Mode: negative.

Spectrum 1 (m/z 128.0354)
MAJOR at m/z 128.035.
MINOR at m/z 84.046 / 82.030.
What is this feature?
Composition C5H6NO3-; not identified further. Class: Carboxylic acids and derivatives. RT 89 s. CE 40.
Assigned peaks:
m/z 82.030 C4H4NO- loss of CH2O2
m/z 84.046 C4H6NO- loss of CO2
m/z 128.035 C5H6NO3- (precursor)

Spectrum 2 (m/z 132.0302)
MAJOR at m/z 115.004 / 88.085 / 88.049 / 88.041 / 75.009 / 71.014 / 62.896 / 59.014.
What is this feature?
Composition C4H6NO4-; not identified further. RT 434 s. CE 40.
Assigned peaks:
m/z 59.014 C2H3O2- loss of C2H3NO2
m/z 71.014 C3H3O2- loss of CH3NO2
m/z 75.009 C2H3O3- loss of C2H3NO
m/z 88.041 C3H6NO2- loss of CO2
m/z 115.004 C4H3O4- loss of NH3

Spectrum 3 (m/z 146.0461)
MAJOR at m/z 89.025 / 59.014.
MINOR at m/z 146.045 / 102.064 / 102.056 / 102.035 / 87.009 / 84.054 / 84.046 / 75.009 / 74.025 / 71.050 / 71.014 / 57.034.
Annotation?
Ion C5H8NO4-, likely [M-H]- of C5H9NO4; structure open. Class: Carboxylic acids and derivatives. RT 436 s. CE 40.
Assigned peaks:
m/z 59.014 C2H3O2- loss of C3H5NO2
m/z 71.014 C3H3O2- loss of C2H5NO2
m/z 71.050 C4H7O- loss of CHNO3
m/z 74.025 C2H4NO2- loss of C3H4O2
m/z 75.009 C2H3O3- loss of C3H5NO
m/z 89.025 C3H5O3- loss of C2H3NO
m/z 146.045 C5H8NO4- (precursor)

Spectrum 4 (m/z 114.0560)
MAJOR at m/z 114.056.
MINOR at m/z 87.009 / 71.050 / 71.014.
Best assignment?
Ion C5H8NO2-, likely [M-H]- of C5H9NO2; structure open. Class: Carboxylic acids and derivatives. RT 463 s. CE 40.
Assigned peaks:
m/z 71.014 C3H3O2- loss of C2H5N
m/z 71.050 C4H7O- loss of HNCO
m/z 114.056 C5H8NO2- (precursor)
Structure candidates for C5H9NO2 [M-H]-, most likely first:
3-aminocyclobutane-1-carboxylic acid, NC1CC(C(=O)O)C1 (0.16)
4-methylazetidine-2-carboxylic acid, CC1CC(C(=O)O)N1 (0.06)
other (0.78)

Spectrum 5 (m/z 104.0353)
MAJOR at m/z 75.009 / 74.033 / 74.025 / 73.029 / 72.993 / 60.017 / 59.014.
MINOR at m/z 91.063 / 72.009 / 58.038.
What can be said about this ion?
Ion C3H6NO3-, likely [M-H]- of C3H7NO3; structure open. RT 477 s. CE 40.
Assigned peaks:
m/z 59.014 C2H3O2- loss of CH3NO
m/z 72.009 C2H2NO2- loss of CH4O
m/z 72.993 C2HO3- loss of CH5N
m/z 74.025 C2H4NO2- loss of CH2O
m/z 75.009 C2H3O3- loss of CH3N

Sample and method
Species: Mus musculus
MS platform: Thermo Q Exactive Orbitrap
This injection: material: tumor interstitial fluid (pancreatic ductal adenocarcinoma); genotype: control (Arg1fl/fl); chromatography: HILIC; XBridge Amide (100 x 4.6mm,3.5um)
Title: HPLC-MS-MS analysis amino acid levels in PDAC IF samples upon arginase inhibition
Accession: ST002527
